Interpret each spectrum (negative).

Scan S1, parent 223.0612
72.946 | 13; 81.034 | 78 C5H5O-; 94.030 | 14; 99.009 | 25; 123.045 | 999 C7H7O2-; 124.048 | 33; 130.898 | 13; 223.062 | 12 C11H11O5- precursor
-> Ion C11H11O5-, likely [M-H]- of C11H12O5; structure open. Retention 301 s. Collision energy 30.
Chance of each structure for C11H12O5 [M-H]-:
  18% 4-(2,4-dihydroxy-6-methylphenyl)-4-oxobutanoic acid, Cc1cc(O)cc(O)c1C(=O)CCC(=O)O
  6% O=C(O)CCC(=O)Cc1cc(O)cc(O)c1 (in silico)
  76% other

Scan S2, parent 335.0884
71.014 | 180 C3H3O2-; 96.993 | 151 C4HO3-; 100.040 | 66 C4H6NO2-; 112.040 | 186 C5H6NO2-; 114.020 | 57 C4H4NO3-; 125.024 | 167 C6H5O3-; 129.019 | 999 C5H5O4-; 144.046 | 161 C9H6NO-; 146.025 | 113; 146.045 | 67 C5H8NO4-; 156.030 | 232 C6H6NO4-; 172.040 | 62 C10H6NO2-; 187.051 | 356 C10H7N2O2-; 188.056 | 153; 198.056 | 80 C12H8NO2-; 205.062 | 58 C10H9N2O3-; 230.081 | 52 C13H12NO3-; 241.062 | 230 C13H9N2O3- (loss of C2H6O4); 285.051 | 75 C14H9N2O5- (loss of CH6O2); 303.061 | 102 C14H11N2O6- (loss of CH4O); 317.078 | 200 C15H13N2O6- (loss of H2O); 335.086 | 214 C15H15N2O7- precursor
-> Ion C15H15N2O7-, likely [M-H]- of C15H16N2O7; structure open. Likely class: Carboxylic acids and derivatives. Retention 301 s. Collision energy 30.
Chance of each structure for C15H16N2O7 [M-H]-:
  11% COC(=O)CC(NC(=O)CC1(O)C(=O)Nc2ccccc21)C(=O)O (in silico)
  89% other

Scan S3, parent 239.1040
66.035 | 188 C4H4N-; 109.073 | 35; 110.025 | 42 C5H4NO2-; 195.114 | 999 C10H15N2O2- (loss of CO2); 196.117 | 74; 198.783 | 35; 239.104 | 552 C11H15N2O4- precursor
-> Ion C11H15N2O4-, likely [M-H]- of C11H16N2O4; structure open. Likely class: Carboxylic acids and derivatives. Retention 306 s. Collision energy 30.
Chance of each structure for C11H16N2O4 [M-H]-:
  17% NC(CCCCn1cccc1C(=O)O)C(=O)O (in silico)
  83% other

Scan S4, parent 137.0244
66.973 | 36; 93.034 | 999 C6H5O- (loss of CO2); 94.038 | 46; 137.024 | 163 C7H5O3- precursor
-> Ion C7H5O3-, likely [M-H]- of C7H6O3; structure open. Retention 308 s. Collision energy 30.
Chance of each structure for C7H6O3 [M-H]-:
  36% Salicylic acid, O=C(O)c1ccccc1O
  4% 4-Hydroxybenzoic acid, O=C(O)c1ccc(O)cc1
  4% 3-hydroxybenzoic acid, O=C(O)c1cccc(O)c1
  56% other

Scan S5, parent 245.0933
68.915 | 57; 68.919 | 19; 71.085 | 17; 79.957 | 90; 86.025 | 109 C3H4NO2-; 92.050 | 41 C6H6N-; 116.035 | 102 C4H6NO3-; 116.050 | 203 C8H6N-; 119.050 | 315 C8H7O-; 121.066 | 267 C8H9O-; 130.087 | 46; 165.055 | 999 C9H9O3- (loss of C4H4N2); 166.059 | 49; 171.092 | 94 C11H11N2- (loss of C2H2O3); 183.092 | 116 C12H11N2- (loss of CH2O3); 201.103 | 22; 215.083 | 134 C12H11N2O2- (loss of CH2O); 227.083 | 20; 237.209 | 20; 245.093 | 330 C13H13N2O3- precursor
-> Ion C13H13N2O3-, likely [M-H]- of C13H14N2O3; structure open. Retention 317 s. Collision energy 30.
Chance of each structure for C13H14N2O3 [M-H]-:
  29% O=C(O)C1Cc2c([nH]c3ccccc23)C(CO)N1
  5% O=CCNC(Cc1c[nH]c2ccccc12)C(=O)O (in silico)
  3% N-Acetyltryptophan, CC(=O)NC(Cc1c[nH]c2ccccc12)C(=O)O
  63% other

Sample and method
MS platform: Thermo Scientific Q Exactive Plus
Repository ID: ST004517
